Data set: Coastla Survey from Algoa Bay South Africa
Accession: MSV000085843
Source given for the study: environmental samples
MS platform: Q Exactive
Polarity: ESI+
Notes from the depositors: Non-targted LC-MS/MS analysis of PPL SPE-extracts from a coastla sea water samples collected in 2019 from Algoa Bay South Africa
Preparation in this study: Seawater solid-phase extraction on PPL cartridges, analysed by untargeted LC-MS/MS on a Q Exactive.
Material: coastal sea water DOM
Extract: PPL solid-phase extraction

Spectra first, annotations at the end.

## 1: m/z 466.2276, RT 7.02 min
{"Mz": [87.0445,105.0551,155.0701,173.0809,191.0912,241.1070,259.1173,277.1282,345.1516,398.1983], "intensity": [7739,1851,10000,3760,1492,939,4028,2147,837,1744], "annotation": ["C4H7O2+","C4H9O3+","C8H11O3+","C8H13O4+","C8H15O5+","C12H17O5+","C12H19O6+","C12H21O7+","",""]}
## 2: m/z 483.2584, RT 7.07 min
{"Mz": [131.0856,145.1011,169.1011,185.1323,187.1120,187.1481,201.1636,211.1479,229.1587,321.2057], "intensity": [3860,5786,4421,2708,2292,8877,3003,5728,10000,3696], "annotation": ["C10H11+","C11H13+","C13H13+","C14H17+","C13H15O+","C14H19+","C15H21+","C16H19+","C16H21O+","C19H29O4+"]}
## 3: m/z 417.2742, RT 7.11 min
{"Mz": [177.1384,189.1385,190.1463,203.1541,217.1335,262.1673,290.1621,307.1649,308.1726,417.2744], "intensity": [206,1514,1074,2805,594,2183,4033,196,695,10000], "annotation": ["C11H17N2+","C12H17N2+","C12H18N2+•","C13H19N2+","C13H17N2O+","C15H22N2O2+•","C16H22N2O3+•","C16H23N2O4+","C16H24N2O4+•","C24H37N2O4+ precursor"]}
## 4: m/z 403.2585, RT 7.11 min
{"Mz": [79.0547,93.0703,184.0963,196.0965,206.1175,209.1291,223.1445,224.1279,297.1844,403.2598], "intensity": [1515,1857,1553,2527,1118,1183,2263,6401,1120,10000], "annotation": ["C6H7+","C7H9+","C9H14NO3+","C10H14NO3+","C12H16NO2+","C11H17N2O2+","C12H19N2O2+","C12H18NO3+","","C23H35N2O4+ precursor"]}
## 5: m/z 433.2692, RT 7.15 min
{"Mz": [179.1177,251.1385,252.1470,253.1553,291.1700,292.1420,341.2216,401.2433,415.2587,433.2692], "intensity": [490,450,629,330,421,366,395,1281,1161,10000], "annotation": ["C10H15N2O+","C13H19N2O3+","C13H20N2O3+•","C13H21N2O3+","C16H23N2O3+","C15H20N2O4+•","","C23H33N2O4+ (loss of CH4O)","C24H35N2O4+ (loss of H2O)","C24H37N2O5+ precursor"]}

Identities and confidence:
1 (466.2276): Ion formula C20H36NO11+; adduct and structure open. Class: Carboxylic acids and derivatives. Confidence 1.00.
2 (483.2584): Ion formula C25H39O9+; adduct and structure open.
3 (417.2742): C24H37N2O4+ fits the precursor and fragments; [M+H]+ of C24H36N2O4. Structure not assigned.
4 (403.2585): Ion formula C23H35N2O4+; adduct and structure open. Confidence 0.98.
Candidates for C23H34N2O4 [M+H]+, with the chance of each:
- Mandelicacidbenzylester, CC(C)(NC(=O)C1CCC2C3CCC4NC(=O)C=CC4(C)C3CCC12C)C(=O)O (17%)
- not listed (83%)
5 (433.2692): Best ion formula, uncertain: C24H37N2O5+. Confidence 0.60.
